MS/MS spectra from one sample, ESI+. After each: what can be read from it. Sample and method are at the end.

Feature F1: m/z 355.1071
163.0393 100 C9H7O3+
135.0443 29 C8H7O2+
164.0427 15
145.0275 14
117.0323 9
89.0405 7
139.0381 6
312.1459 5
253.1737 5
169.0187 5
146.0279 5
118.0362 4
164.0743 4
136.0449 4
175.1151 4
295.1124 4
97.9307 4
284.0902 4
134.1045 4
214.0475 4
214.0012 3
130.0653 3
137.1098 3
131.0573 3
149.1111 3
111.0421 3
192.0698 3
343.0279 3
Assignment: Composition C16H19O9+; not identified further. Likely class: Cinnamic acids and derivatives. tR 0.6 min.
Candidates for C16H18O9 [M+H]+, with the chance of each: 0.28 Chlorogenic Acid, O=C(C=Cc1ccc(O)c(O)c1)OC1CC(O)(C(=O)O)CC(O)C1O; 0.05 O=COC1(O)CC(O)C(O)C(OC(=O)C=Cc2ccc(O)c(O)c2)C1; 0.04 Cryptochlorogenic acid, O=C(C=Cc1ccc(O)c(O)c1)OC1C(O)CC(O)(C(=O)O)CC1O; 0.63 something else

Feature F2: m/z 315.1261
133.0655 100 C9H9O+
145.0644 44 C10H9O+
123.0437 42 C7H7O2+
105.0704 24 C8H9+
279.1026 22 C18H15O3+ (2 H2O lost)
107.0497 19 C7H7O+
149.0583 16
165.0556 12 C9H9O3+
146.0709 11
175.0776 11
251.1074 10 C17H15O2+ (CH2O2 + H2O lost)
137.0614 10
147.0439 9 C9H7O2+
190.0610 9
218.0741 9
121.0666 8
135.0465 8
159.0836 8
203.0673 8
233.0996 7
161.0610 7 C10H9O2+
247.0803 7
234.0995 6
173.0567 6
191.0824 6
264.0778 6
134.0677 6
141.0674 6
Assignment: Likely formula C18H18O5 ([M+H]+, ion C18H19O5+). Likely class: Furanoid lignans. tR 2.4 min.
Candidates for C18H18O5 [M+H]+, with the chance of each: 0.21 5-Hydroxyenterolactone, O=C1OCC(Cc2cccc(O)c2)C1Cc1cc(O)cc(O)c1; 0.10 4'-Hydroxyenterolactone, O=C1OCC(Cc2ccc(O)c(O)c2)C1Cc1cccc(O)c1; 0.08 4-Hydroxyenterolactone, O=C1OCC(Cc2cccc(O)c2)C1Cc1ccc(O)c(O)c1; 0.04 2-Hydroxyenterolactone, O=C1OCC(Cc2cccc(O)c2)C1Cc1cccc(O)c1O; 0.04 6-Hydroxyenterolactone, O=C1OCC(Cc2cccc(O)c2)C1Cc1cc(O)ccc1O; 0.53 something else

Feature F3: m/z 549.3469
424.2610 100 C25H34N3O3+
301.1916 93 C18H25N2O2+
549.3441 85 C32H45N4O4+ precursor
426.2753 81 C25H36N3O3+
299.1745 74 C18H23N2O2+
425.2616 26
300.1813 26 C13H24N4O4+•
302.1932 25
427.2796 22
166.0884 6
422.2439 6 C25H32N3O3+
427.2356 5 C23H31N4O4+
180.1054 5
298.1681 4
494.0018 4
136.1113 4
134.0983 3
257.1672 3
547.3257 3
428.2861 3
303.1939 3
395.1973 3
126.0897 3
547.3664 3
547.2693 2
272.1557 2
122.0915 2
192.0719 2
Assignment: Likely formula C32H44N4O4 ([M+H]+, ion C32H45N4O4+). Likely class: Tetrapyrroles and derivatives. tR 3.6 min.

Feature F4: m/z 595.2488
295.0977 100 C18H15O4+
321.0764 69 C19H13O5+
277.0870 45 C18H13O3+
432.1865 28 C34H24+•
296.0992 26
121.0645 22 C8H9O+
235.0763 20 C16H11O2+
322.0788 18
171.0441 16 C11H7O2+
470.2708 15
293.0792 12
263.0697 11 C17H11O3+
345.1824 9 C19H25N2O4+
278.0906 9
175.0148 7
167.0892 7
237.0992 7
239.0947 7
217.1156 6
147.0425 6
110.0608 6 C6H8NO+
332.1703 6
182.9361 5
578.1926 5
323.0874 5
142.9340 5
341.2386 5
289.1333 5 C19H17N2O+
Assignment: Likely formula C35H34N2O7 ([M+H]+, ion C35H35N2O7+). tR 4.1 min.
Candidates for C35H34N2O7 [M+H]+, with the chance of each: 0.45 COc1cc(C2Oc3ccc(C=CC(=O)NCCc4ccc(O)cc4)cc3C2C(=O)NCCc2ccc(O)cc2)ccc1O; 0.06 COc1cc(C=CC(=O)NCCc2ccc(O)cc2)cc2c1OC(c1ccc(O)cc1)C2C(=O)NCCc1ccc(O)cc1 (in silico); 0.49 something else

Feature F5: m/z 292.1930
123.0446 100 C7H7O2+
124.0471 15
114.0909 11 C6H12NO+
110.0966 9 C7H12N+
135.1128 8
137.0619 8
119.0855 7 C9H11+
220.1347 7 C13H18NO2+ (C4H8O lost)
136.1179 7
229.1202 7
157.1057 6
220.1735 6
105.0333 6 C7H5O+
215.1458 6
238.8704 6
257.8675 5
276.1179 5
108.0814 5 C7H10N+
166.8729 5
233.0087 5
86.0863 5
182.1153 5
219.1333 5
Assignment: Composition C17H26NO3+; not identified further. tR 4.8 min.

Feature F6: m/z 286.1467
201.0553 100 C12H9O3+ (C5H11N lost)
135.0447 29 C8H7O2+
143.0497 27 C10H7O+
115.0546 25 C9H7+
171.0447 25 C11H7O2+
202.0589 12
173.0597 9 C11H9O2+
159.0451 8 C10H7O2+
286.1441 8 C17H20NO3+ precursor
151.0995 4
172.0481 3
116.0583 3
144.0538 2
136.0468 2
112.0752 2
203.0614 1
174.0656 1
117.0701 1
Assignment: Composition C17H20NO3+; not identified further. Likely class: Benzodioxoles. tR 5.2 min.

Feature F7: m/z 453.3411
201.1643 100 C15H21+
189.1646 56 C14H21+
215.1801 48 C16H23+
159.1167 46 C12H15+
213.1622 40
219.1766 39
173.1327 34 C13H17+
187.1480 33 C14H19+
145.1020 31 C11H13+
109.1017 29 C8H13+
133.1010 28 C10H13+
135.1177 27 C10H15+
191.1812 26
407.3332 23 C29H43O+ (CH2O2 lost)
175.1504 22
121.1022 21 C9H13+
119.0833 20
105.0683 19
147.1173 18 C11H15+
107.0860 18 C8H11+
161.1325 16 C12H17+
199.1470 16
247.1681 15
203.1799 14 C15H23+
190.1648 14
202.1641 14
261.1869 14
157.1025 12 C12H13+
Assignment: Composition C30H45O3+; not identified further. Likely class: Prenol lipids. tR 5.3 min.

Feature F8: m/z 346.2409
123.0448 100 C7H7O2+
346.2357 31 C21H32NO3+ precursor
124.0465 16
161.0609 15 C10H9O2+
255.1428 10
109.0654 9 C7H9O+
149.0596 9 C9H9O2+
131.0528 9
177.0539 8
161.9920 8
203.0436 8
155.0510 8
190.9594 7
305.8205 7
217.0786 7
123.9079 7
297.9420 7
179.0815 7
189.0885 7
227.1497 7
163.0769 7
173.0563 7
177.0948 7
195.0087 7
205.0951 7
235.1107 7
286.8625 7
139.0331 7
Assignment: Composition C21H32NO3+; not identified further. tR 5.8 min.

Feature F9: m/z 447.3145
315.2321 100 C21H31O2+
429.3024 59 C27H41O4+ (H2O lost)
411.2886 56 C27H39O3+ (2 H2O lost)
297.2197 48
173.1328 41 C13H17+
187.1486 35 C14H19+
159.1164 35 C12H15+
279.2116 29
145.1017 26 C11H13+
447.3123 24 C27H43O5+ precursor
333.2428 24 C21H33O3+
133.1021 22 C10H13+
316.2362 20
430.3055 19
197.1340 19
161.1359 19
147.1164 18 C11H15+
132.0132 17
161.0981 15
185.1307 15
163.1124 14 C11H15O+
225.1627 12
199.1478 12 C15H19+
171.1181 12 C13H15+
412.2962 11 C27H40O3+•
239.1779 11
119.0853 11 C9H11+
131.0864 11 C10H11+
Assignment: Likely formula C27H42O5 ([M+H]+, ion C27H43O5+). Likely class: Prenol lipids. tR 6.1 min.
Candidates for C27H42O5 [M+H]+, with the chance of each: 0.25 CC1CCC2(OC1)OC1CC3C4CCC5CC(O)C(O)CC5(C)C4CC(=O)C3(C)C1C2C; 0.12 CC1CCC2(OC1)OC1CC3C4CCC5CC(O)CCC5(C)C4CC(=O)C3(C)C1(O)C2C; 0.04 CC1CCC2(OC1)OC1(O)CC3C4CCC5CC(O)CCC5(C)C4CC(=O)C3(C)C1C2C; 0.59 something else

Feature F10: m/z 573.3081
313.2736 100 C19H37O3+
314.2770 22
155.0100 14 C3H8O5P+
98.9847 5 H4O4P+
261.0376 5 C6H14O9P+
239.2374 3
173.0192 3
315.2796 2
184.0726 2
335.0770 2
317.0588 2
109.0988 1
95.0877 1
123.1149 1
257.2471 1
Assignment: Lipid LPI 16:0 (C25H49O12P, [M+H]+); chains and positions are not fixed. tR 6.4 min.

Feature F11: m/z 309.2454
95.0863 100 C7H11+
107.0853 49 C8H11+
93.0696 44 C7H9+
105.0704 37 C8H9+
91.0550 35 C7H7+
109.1018 34 C8H13+
81.0699 34 C6H9+
121.1027 32
79.0553 15 C6H7+
119.0851 15 C9H11+
145.1019 12
77.0406 11
149.1332 11 C11H17+
189.1639 9
97.1044 9
135.1129 9
108.0884 8
133.1005 7 C10H13+
82.0746 6
122.1061 6
85.0668 6
200.1642 6
217.1946 6
109.0644 6
206.8844 5
249.2292 5
272.1623 5
147.1039 5
Assignment: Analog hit: Avocadene 2-acetate | C=CCCCCCCCCCCCC(O)CC(CO)OC(C)=O | [M+H-H2O]+ | delta -2.0157 | -H2. That gives C19H33O3+. Treat the relationship as a lead only. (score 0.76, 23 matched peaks). tR 7.0 min.

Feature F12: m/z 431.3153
145.0619 100 C5H9N2O3+
106.0500 61 C3H8NO3+
280.2638 39 C18H34NO+
116.0339 31 C4H6NO3+
251.2366 22 C17H31O+
163.0719 21 C5H11N2O4+
149.1306 20
233.2272 16 C17H29+
395.2894 13 C22H39N2O4+ (2 H2O lost)
95.0864 13 C7H11+
281.2620 11
135.1182 11
111.1189 9
203.1455 9
298.2749 9 C18H36NO2+
326.2740 9
125.0958 8 C8H13O+
189.1291 8
133.1010 8 C10H13+
355.2269 7
107.0845 7
215.1781 7
147.1204 7
255.2175 7
331.2288 6 C21H31O3+
308.2557 6
210.1839 6
175.1117 6 C12H15O+
Assignment: Likely formula C22H42N2O6 ([M+H]+, ion C22H43N2O6+). Likely class: Carboxylic acids and derivatives. tR 7.2 min.
Candidates for C22H42N2O6 [M+H]+, with the chance of each: 0.30 N-3-hydroxy-13-methyl-hexadecanoyl glycyl-serine, CC(C)CCCCCCCCCCCC(O)CC(=O)NCC(=O)NC(CO)C(=O)O; 0.05 CCCCCCCCCCCCCCC(O)CC(=O)NCC(=O)NC(CO)C(=O)O (in silico); 0.65 something else

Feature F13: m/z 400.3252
149.1329 100 C11H17+
135.1168 65 C10H15+
359.2910 58
109.1006 56 C8H13+
163.1491 55 C12H19+
107.0847 54
213.1640 53 C16H21+
121.1015 49 C9H13+
147.1171 43 C11H15+
133.1008 36 C10H13+
95.0852 32 C7H11+
203.1808 32 C15H23+
195.1382 32 C12H19O2+
177.1303 30
217.1945 27 C16H25+
215.1784 27
123.1188 27
189.1675 25
175.1493 24 C13H19+
177.1656 23
323.2687 23
119.0850 23 C9H11+
145.0989 22
185.1342 22
161.1311 22
135.0847 21
151.1088 20
181.1225 20 C11H17O2+
Assignment: Composition C26H42NO2+; not identified further. Another ion of the same compound would help confirm this. tR 7.8 min.

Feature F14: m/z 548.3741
184.0734 100 C5H15NO4P+
104.1067 32 C5H14NO+
548.3663 14 C28H55NO7P+ precursor
337.2037 7
185.0747 5
218.9936 4
105.0675 4
164.9655 4
258.1090 4
365.3075 3
184.0413 3
530.3604 3
239.0045 3
445.2025 3
483.2175 3
494.0009 3
502.3537 3
125.0041 3
180.0965 3
273.1001 3
161.1337 3
310.2134 3
484.2327 3
190.9492 3
319.2050 3
399.1445 2
361.7839 2
453.9830 2
Assignment: LPC 20:2, C28H54NO7P, [M+H]+; lysophosphatidylcholine by its class-specific fragments. tR 7.9 min.

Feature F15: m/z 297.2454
147.1179 100 C11H15+
105.0706 36 C8H9+
95.0864 32 C7H11+
165.1245 22
243.2117 22 C18H27+ (3 H2O lost)
91.0544 22 C7H7+
107.0865 20 C8H11+
93.0693 19 C7H9+
119.0872 18
121.1012 17 C9H13+
163.1103 16
109.0991 16
131.0857 16 C10H11+
215.1890 13
148.1187 12
135.1173 12 C10H15+
173.1326 12
279.2352 11
123.1168 11 C9H15+
111.0779 10
149.1004 9
81.0704 9 C6H9+
159.1141 9
144.0921 8
186.2274 8
167.1435 7 C11H19O+
280.1950 7
99.0802 7 C6H11O+
Assignment: Composition C18H33O3+; not identified further. tR 8.3 min.

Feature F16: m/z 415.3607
151.0759 100 C9H11O2+
191.1070 33 C12H15O2+
177.0915 10 C11H13O2+
152.0792 9
205.1232 8 C13H17O2+
123.0809 6 C8H11O+
192.1099 4
165.0916 3
273.2216 3
176.0826 3
161.1325 2
255.2112 2
163.1121 2
95.0868 2
135.0809 1
173.0978 1
145.1023 1
206.1257 1
178.0938 1
Assignment: Ion formula probably C28H47O2+. tR 12.3 min.

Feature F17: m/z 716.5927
416.3137 100
341.2829 57 C24H37O+
323.2759 53
417.3205 33 C23H45O6+
342.2889 18
163.1480 12 C12H19+
227.1788 10 C17H23+
135.1163 10 C10H15+
324.2773 10
213.1642 9 C16H21+
226.1431 8 C12H20NO3+
265.2497 8
252.1637 8
177.1662 8
177.1261 7
189.1632 7 C14H21+
149.1329 7 C11H17+
241.1960 7 C18H25+
203.1791 7 C15H23+
320.2164 7
247.2392 6
184.0757 6 C12H10NO+
158.0829 6
205.1560 6
159.1177 6 C12H15+
163.1170 6
255.2038 6
187.1472 5
Assignment: Composition C44H78NO6+; not identified further. Likely class: Steroids and steroid derivatives. tR 15.2 min.

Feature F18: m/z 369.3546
147.1172 100 C11H15+
161.1332 63 C12H17+
135.1165 50 C10H15+
109.1013 46 C8H13+
105.0721 45
175.1499 44
369.3517 41 C27H45+ precursor
123.1181 35
149.1326 35 C11H17+
133.1015 35 C10H13+
215.1804 32 C16H23+
119.0847 32
121.1020 31 C9H13+
95.0862 24 C7H11+
148.1186 23
159.1172 23 C12H15+
107.0878 19
173.1349 18
257.2346 16
233.2295 15
203.1831 15
187.1483 14 C14H19+
162.1324 14
217.1938 13
93.0712 13
219.2157 11
243.2131 11
145.1036 10
Assignment: Composition C27H45+; not identified further. Likely class: Steroids and steroid derivatives. tR 16.5 min.

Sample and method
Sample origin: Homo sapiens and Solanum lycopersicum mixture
MS platform: maXis
Preparation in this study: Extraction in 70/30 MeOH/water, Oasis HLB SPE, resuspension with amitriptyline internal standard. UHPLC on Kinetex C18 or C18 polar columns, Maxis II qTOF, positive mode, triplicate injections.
Study design: Benchmark dataset of defined mixtures of four extracts (NIST human serum, two human fecal samples, tomato seedling) at different ratios, run in triplicate. Three chromatographic conditions were run on a qTOF to test ordination methods.
Run details: extract: 70/30 methanol/water, SPE Oasis HLB; serum percent: 20; material: mixture of human serum (NIST SRM 1950), human fecal extracts and tomato seedling extract
Data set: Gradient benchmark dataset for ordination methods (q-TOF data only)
